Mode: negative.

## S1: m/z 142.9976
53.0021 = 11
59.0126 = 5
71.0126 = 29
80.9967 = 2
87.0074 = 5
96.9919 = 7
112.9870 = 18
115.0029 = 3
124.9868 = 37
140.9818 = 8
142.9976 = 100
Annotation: Composition C5H3O5-; not identified further. (p = 1.00). It comes off at 5.1 min. CE 30.
Assigned peaks: 142.9976 precursor; 115.0029 C4H3O4- loss of CO; 112.9870 C4HO4- loss of CH2O; 96.9919 C4HO3- loss of CH2O2; 87.0074 C3H3O3- loss of C2O2; 80.9967 C4HO2- loss of CH2O3; 71.0126 C3H3O2- loss of C2O3; 59.0126 C2H3O2- loss of C3O3; 53.0021 C3HO- loss of C2H2O4

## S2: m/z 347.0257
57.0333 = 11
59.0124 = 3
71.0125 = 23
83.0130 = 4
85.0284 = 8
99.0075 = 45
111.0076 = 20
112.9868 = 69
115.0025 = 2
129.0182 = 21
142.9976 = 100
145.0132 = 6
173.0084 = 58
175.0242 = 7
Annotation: Composition C12H11O12-; not identified further. (p = 0.99). It comes off at 5.2 min. CE 30.
Assigned peaks: 175.0242 C6H7O6- loss of C6H4O6; 173.0084 C6H5O6- loss of C6H6O6; 145.0132 C5H5O5-; 142.9976 C5H3O5-; 129.0182 C5H5O4-; 112.9868 C4HO4-; 111.0076 C5H3O3-; 99.0075 C4H3O3-; 85.0284 C4H5O2-; 71.0125 C3H3O2-; 57.0333 C3H5O-

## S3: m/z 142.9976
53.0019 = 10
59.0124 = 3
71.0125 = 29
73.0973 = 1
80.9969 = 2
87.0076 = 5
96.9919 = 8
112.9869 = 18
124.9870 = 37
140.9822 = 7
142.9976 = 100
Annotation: Composition C5H3O5-; not identified further. (p = 1.00). It comes off at 5.0 min. CE 30.
Assigned peaks: 142.9976 precursor; 112.9869 C4HO4- loss of CH2O; 96.9919 C4HO3- loss of CH2O2; 87.0076 C3H3O3- loss of C2O2; 80.9969 C4HO2- loss of CH2O3; 71.0125 C3H3O2- loss of C2O3; 59.0124 C2H3O2- loss of C3O3; 53.0019 C3HO- loss of C2H2O4

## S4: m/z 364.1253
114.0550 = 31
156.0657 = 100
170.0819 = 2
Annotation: Composition C14H22NO10-; not identified further. (p = 0.96). It comes off at 5.1 min. CE 30.
Assigned peaks: 156.0657 C7H10NO3-; 114.0550 C5H8NO2-

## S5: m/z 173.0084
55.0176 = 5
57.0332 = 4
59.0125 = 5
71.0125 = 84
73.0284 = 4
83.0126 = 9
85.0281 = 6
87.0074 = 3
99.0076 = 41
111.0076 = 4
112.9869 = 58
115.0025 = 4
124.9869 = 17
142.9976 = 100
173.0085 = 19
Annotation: Putatively Dehydroascorbic acid (C6H6O6, [M-H]-): O=C1OC(C(O)CO)C(=O)C1=O. It comes off at 5.1 min. CE 30.
Assigned peaks: 173.0085 precursor; 142.9976 C5H3O5- loss of CH2O; 115.0025 C4H3O4- loss of C2H2O2; 112.9869 C4HO4- loss of C2H4O2; 111.0076 C5H3O3- loss of CH2O3; 99.0076 C4H3O3- loss of C2H2O3; 87.0074 C3H3O3- loss of C3H2O3; 85.0281 C4H5O2- loss of C2O4; 83.0126 C4H3O2- loss of C2H2O4; 73.0284 C3H5O2- loss of C3O4; 71.0125 C3H3O2- loss of C3H2O4; 59.0125 C2H3O2- acetate or sugar cross-ring ion; 57.0332 C3H5O- loss of C3O5; 55.0176 C3H3O- loss of C3H2O5

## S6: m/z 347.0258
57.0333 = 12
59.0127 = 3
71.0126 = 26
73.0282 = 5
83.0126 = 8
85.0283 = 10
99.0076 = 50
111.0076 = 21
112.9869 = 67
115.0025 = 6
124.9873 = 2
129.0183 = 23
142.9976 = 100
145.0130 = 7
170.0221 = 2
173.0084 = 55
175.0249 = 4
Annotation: Composition C12H11O12-; not identified further. (p = 0.99). It comes off at 5.0 min. CE 30.
Assigned peaks: 173.0084 C6H5O6- loss of C6H6O6; 145.0130 C5H5O5-; 142.9976 C5H3O5-; 129.0183 C5H5O4-; 115.0025 C4H3O4-; 112.9869 C4HO4-; 111.0076 C5H3O3-; 99.0076 C4H3O3-; 85.0283 C4H5O2-; 83.0126 C4H3O2-; 73.0282 C3H5O2-; 71.0126 C3H3O2-; 57.0333 C3H5O-

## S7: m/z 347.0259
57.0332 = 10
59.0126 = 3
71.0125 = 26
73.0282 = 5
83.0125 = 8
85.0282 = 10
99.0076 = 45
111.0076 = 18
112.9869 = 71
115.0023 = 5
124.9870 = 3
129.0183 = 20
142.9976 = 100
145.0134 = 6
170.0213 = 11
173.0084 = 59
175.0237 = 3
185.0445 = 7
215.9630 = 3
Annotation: Composition C12H11O12-; not identified further. (p = 0.99). It comes off at 5.1 min. CE 30.
Assigned peaks: 185.0445 C8H9O5- loss of C4H2O7; 173.0084 C6H5O6- loss of C6H6O6; 145.0134 C5H5O5-; 142.9976 C5H3O5-; 129.0183 C5H5O4-; 115.0023 C4H3O4-; 112.9869 C4HO4-; 111.0076 C5H3O3-; 99.0076 C4H3O3-; 85.0282 C4H5O2-; 83.0125 C4H3O2-; 73.0282 C3H5O2-; 71.0125 C3H3O2-; 57.0332 C3H5O-

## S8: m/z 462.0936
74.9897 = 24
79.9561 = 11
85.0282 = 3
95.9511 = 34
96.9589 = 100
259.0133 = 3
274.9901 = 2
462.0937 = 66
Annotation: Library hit: 7-methylthioheptyl glucosinolate; C15H29NO9S3; [M-H]-; CSCCCCCCCC(=NOS(=O)(=O)O)SC1OC(CO)C(O)C(O)C1O. Regioisomers cannot be ruled out by MS2. It comes off at 5.0 min. CE 30.
Assigned peaks: 462.0937 precursor; 259.0133 C7H15O4S3-; 96.9589 HO4S- hydrogen sulfate; 85.0282 C4H5O2-; 74.9897 C2H3OS-

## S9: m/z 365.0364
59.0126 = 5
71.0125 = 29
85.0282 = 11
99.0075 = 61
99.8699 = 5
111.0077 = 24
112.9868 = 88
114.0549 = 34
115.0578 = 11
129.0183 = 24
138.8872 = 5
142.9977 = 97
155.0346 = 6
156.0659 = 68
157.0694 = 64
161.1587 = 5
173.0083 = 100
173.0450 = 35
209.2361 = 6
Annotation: Composition C12H13O13-; not identified further. This ion alone may not settle the call. (p = 0.93). It comes off at 5.0 min. CE 30.
Assigned peaks: 173.0450 C7H9O5- loss of C5H4O8; 173.0083 C6H5O6- loss of C6H8O7; 155.0346 C7H7O4-; 142.9977 C5H3O5-; 129.0183 C5H5O4-; 112.9868 C4HO4-; 111.0077 C5H3O3-; 99.0075 C4H3O3-; 85.0282 C4H5O2-; 71.0125 C3H3O2-; 59.0126 C2H3O2-

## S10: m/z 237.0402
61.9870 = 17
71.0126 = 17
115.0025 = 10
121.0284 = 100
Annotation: Composition C11H9O6-; not identified further. (p = 1.00). It comes off at 5.1 min. CE 30.
Assigned peaks: 121.0284 C7H5O2- loss of C4H4O4; 115.0025 C4H3O4- loss of C7H6O2; 71.0126 C3H3O2- loss of C8H6O4

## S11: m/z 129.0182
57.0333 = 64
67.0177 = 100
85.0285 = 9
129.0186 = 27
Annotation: Composition C5H5O4-; not identified further. (p = 1.00). It comes off at 5.2 min. CE 30.
Assigned peaks: 129.0186 precursor; 85.0285 C4H5O2- loss of CO2; 67.0177 C4H3O- loss of CH2O3; 57.0333 C3H5O- loss of C2O3

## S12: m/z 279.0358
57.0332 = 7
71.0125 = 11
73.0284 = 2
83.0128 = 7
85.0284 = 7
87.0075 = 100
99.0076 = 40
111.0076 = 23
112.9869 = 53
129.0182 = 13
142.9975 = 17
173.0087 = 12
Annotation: Composition C9H11O10-; not identified further. This ion alone may not settle the call. (p = 0.91). It comes off at 5.1 min. CE 30.
Assigned peaks: 173.0087 C6H5O6- loss of C3H6O4; 142.9975 C5H3O5- loss of C4H8O5; 129.0182 C5H5O4- loss of C4H6O6; 112.9869 C4HO4- loss of C5H10O6; 111.0076 C5H3O3- loss of C4H8O7; 99.0076 C4H3O3- loss of C5H8O7; 87.0075 C3H3O3- loss of C6H8O7; 85.0284 C4H5O2- loss of C5H6O8; 83.0128 C4H3O2- loss of C5H8O8; 71.0125 C3H3O2-; 57.0332 C3H5O-

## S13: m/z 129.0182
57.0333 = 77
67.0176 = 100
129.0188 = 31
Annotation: Composition C5H5O4-; not identified further. (p = 1.00). It comes off at 5.0 min. CE 30.
Assigned peaks: 129.0188 precursor; 67.0176 C4H3O- loss of CH2O3; 57.0333 C3H5O- loss of C2O3

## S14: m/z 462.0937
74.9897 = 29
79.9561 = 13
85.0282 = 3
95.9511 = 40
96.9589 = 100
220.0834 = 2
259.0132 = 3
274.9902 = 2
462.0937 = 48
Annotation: [M-H]-, C15H29NO9S3, CSCCCCCCCC(=NOS(=O)(=O)O)SC1OC(CO)C(O)C(O)C1O, 7-methylthioheptyl glucosinolate [level 2] Stereochemistry is not determined. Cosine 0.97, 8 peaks. It comes off at 5.1 min. CE 30.
Assigned peaks: 462.0937 precursor; 259.0132 C7H15O4S3-; 96.9589 HO4S- hydrogen sulfate; 85.0282 C4H5O2-; 74.9897 C2H3OS-

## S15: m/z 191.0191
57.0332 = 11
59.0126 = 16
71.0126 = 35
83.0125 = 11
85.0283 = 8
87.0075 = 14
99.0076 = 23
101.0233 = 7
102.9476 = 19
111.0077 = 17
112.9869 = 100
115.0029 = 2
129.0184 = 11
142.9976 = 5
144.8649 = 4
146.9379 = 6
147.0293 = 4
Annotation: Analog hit: Dehydroascorbic acid | O=C1OC(C(O)CO)C(=O)C1=O | [M-H]- | delta +18.0106 | +H2O. That gives C6H7O7-. The formula is firmer than the structure. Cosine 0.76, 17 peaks. It comes off at 5.2 min. CE 30.
Assigned peaks: 147.0293 C5H7O5- loss of CO2; 142.9976 C5H3O5- loss of CH4O2; 129.0184 C5H5O4- loss of CH2O3; 115.0029 C4H3O4- loss of C2H4O3; 112.9869 C4HO4- loss of C2H6O3; 111.0077 C5H3O3- loss of CH4O4; 101.0233 C4H5O3- loss of C2H2O4; 99.0076 C4H3O3- loss of C2H4O4; 87.0075 C3H3O3- loss of C3H4O4; 85.0283 C4H5O2- loss of C2H2O5; 83.0125 C4H3O2- loss of C2H4O5; 71.0126 C3H3O2- loss of C3H4O5; 59.0126 C2H3O2- loss of C4H4O5; 57.0332 C3H5O- loss of C3H2O6

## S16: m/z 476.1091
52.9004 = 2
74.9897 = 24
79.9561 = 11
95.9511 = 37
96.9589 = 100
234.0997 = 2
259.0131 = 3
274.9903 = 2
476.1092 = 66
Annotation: [M-H]- of (Methylsulfanyl)octyl glucosinolate (C16H31NO9S3); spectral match. CSCCCCCCCCC(=NOS(=O)(=O)O)SC1OC(CO)C(O)C(O)C1O. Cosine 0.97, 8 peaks. It comes off at 5.0 min. CE 30.
Assigned peaks: 476.1092 precursor; 96.9589 HO4S- hydrogen sulfate; 74.9897 C2H3OS-

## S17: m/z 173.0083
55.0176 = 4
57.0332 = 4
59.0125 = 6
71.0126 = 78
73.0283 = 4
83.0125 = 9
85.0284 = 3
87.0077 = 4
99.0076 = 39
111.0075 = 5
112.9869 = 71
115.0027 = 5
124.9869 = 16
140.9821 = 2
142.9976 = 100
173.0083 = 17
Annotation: Neutral formula C6H6O6 ([M-H]-); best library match Dehydroascorbic acid, SMILES O=C1C(=O)C(=O)OC1C(O)CO. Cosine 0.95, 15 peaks. It comes off at 5.1 min. CE 30.
Assigned peaks: 173.0083 precursor; 142.9976 C5H3O5- loss of CH2O; 115.0027 C4H3O4- loss of C2H2O2; 112.9869 C4HO4- loss of C2H4O2; 111.0075 C5H3O3- loss of CH2O3; 99.0076 C4H3O3- loss of C2H2O3; 87.0077 C3H3O3- loss of C3H2O3; 85.0284 C4H5O2- loss of C2O4; 83.0125 C4H3O2- loss of C2H2O4; 73.0283 C3H5O2- loss of C3O4; 71.0126 C3H3O2- loss of C3H2O4; 59.0125 C2H3O2- acetate or sugar cross-ring ion; 57.0332 C3H5O- loss of C3O5; 55.0176 C3H3O- loss of C3H2O5

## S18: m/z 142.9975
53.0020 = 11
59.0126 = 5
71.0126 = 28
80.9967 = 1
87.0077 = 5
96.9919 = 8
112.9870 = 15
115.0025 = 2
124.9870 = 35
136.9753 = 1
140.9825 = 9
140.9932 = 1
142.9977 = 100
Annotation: Composition C5H3O5-; not identified further. (p = 1.00). It comes off at 5.1 min. CE 30.
Assigned peaks: 115.0025 C4H3O4- loss of CO; 112.9870 C4HO4- loss of CH2O; 96.9919 C4HO3- loss of CH2O2; 87.0077 C3H3O3- loss of C2O2; 80.9967 C4HO2- loss of CH2O3; 71.0126 C3H3O2- loss of C2O3; 59.0126 C2H3O2- loss of C3O3; 53.0020 C3HO- loss of C2H2O4

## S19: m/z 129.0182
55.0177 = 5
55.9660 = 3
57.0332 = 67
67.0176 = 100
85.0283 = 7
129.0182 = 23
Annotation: Composition C5H5O4-; not identified further. (p = 1.00). It comes off at 5.1 min. CE 30.
Assigned peaks: 129.0182 precursor; 85.0283 C4H5O2- loss of CO2; 67.0176 C4H3O- loss of CH2O3; 57.0332 C3H5O- loss of C2O3; 55.0177 C3H3O- loss of C2H2O3

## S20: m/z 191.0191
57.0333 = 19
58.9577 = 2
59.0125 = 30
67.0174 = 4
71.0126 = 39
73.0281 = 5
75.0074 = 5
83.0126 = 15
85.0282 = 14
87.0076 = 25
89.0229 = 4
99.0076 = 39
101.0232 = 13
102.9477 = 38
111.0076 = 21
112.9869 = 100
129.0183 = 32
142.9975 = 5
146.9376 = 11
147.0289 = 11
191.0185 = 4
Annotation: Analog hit: Glucono-1,5-lactone | O=C1OC(CO)C(O)C(O)C1O | [M-H]- | delta +13.9793 | +O -H2. Formula C6H8O7, [M-H]-. Treat the relationship as a lead only. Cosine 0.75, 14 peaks. It comes off at 5.0 min. CE 30.
Assigned peaks: 191.0185 precursor; 142.9975 C5H3O5- loss of CH4O2; 129.0183 C5H5O4- loss of CH2O3; 112.9869 C4HO4- loss of C2H6O3; 111.0076 C5H3O3- loss of CH4O4; 101.0232 C4H5O3- loss of C2H2O4; 99.0076 C4H3O3- loss of C2H4O4; 89.0229 C3H5O3- loss of C3H2O4; 87.0076 C3H3O3- loss of C3H4O4; 85.0282 C4H5O2- loss of C2H2O5; 83.0126 C4H3O2- loss of C2H4O5; 75.0074 C2H3O3- loss of C4H4O4; 71.0126 C3H3O2- loss of C3H4O5; 59.0125 C2H3O2- loss of C4H4O5; 57.0333 C3H5O- loss of C3H2O6

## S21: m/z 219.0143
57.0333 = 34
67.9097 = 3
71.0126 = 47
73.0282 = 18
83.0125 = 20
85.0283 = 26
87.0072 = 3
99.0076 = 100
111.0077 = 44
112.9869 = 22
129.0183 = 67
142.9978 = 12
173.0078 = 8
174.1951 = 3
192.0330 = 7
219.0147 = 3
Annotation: Composition C7H7O8-; not identified further. (p = 0.99). It comes off at 5.1 min. CE 30.
Assigned peaks: 219.0147 precursor; 173.0078 C6H5O6- loss of CH2O2; 142.9978 C5H3O5- loss of C2H4O3; 129.0183 C5H5O4- loss of C2H2O4; 112.9869 C4HO4- loss of C3H6O4; 111.0077 C5H3O3- loss of C2H4O5; 99.0076 C4H3O3- loss of C3H4O5; 85.0283 C4H5O2- loss of C3H2O6; 83.0125 C4H3O2- loss of C3H4O6; 73.0282 C3H5O2- loss of C4H2O6; 71.0126 C3H3O2- loss of C4H4O6; 57.0333 C3H5O- loss of C4H2O7

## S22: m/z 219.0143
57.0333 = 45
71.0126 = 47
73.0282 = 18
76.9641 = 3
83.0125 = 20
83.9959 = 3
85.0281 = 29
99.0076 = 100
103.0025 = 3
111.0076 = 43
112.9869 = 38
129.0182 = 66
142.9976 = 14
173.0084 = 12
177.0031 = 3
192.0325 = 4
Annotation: Composition C7H7O8-; not identified further. (p = 0.99). It comes off at 5.1 min. CE 30.
Assigned peaks: 173.0084 C6H5O6- loss of CH2O2; 142.9976 C5H3O5- loss of C2H4O3; 129.0182 C5H5O4- loss of C2H2O4; 112.9869 C4HO4- loss of C3H6O4; 111.0076 C5H3O3- loss of C2H4O5; 99.0076 C4H3O3- loss of C3H4O5; 85.0281 C4H5O2- loss of C3H2O6; 83.0125 C4H3O2- loss of C3H4O6; 73.0282 C3H5O2- loss of C4H2O6; 71.0126 C3H3O2- loss of C4H4O6; 57.0333 C3H5O- loss of C4H2O7

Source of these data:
Source: Arabidopsis thaliana
Acquired on: Thermo Q Exactive HF hybrid Orbitrap
Material: plant tissue
Method: HILIC amide, negative mode
Project: Arabidopsis Nit1 knockout metabolomics
Repository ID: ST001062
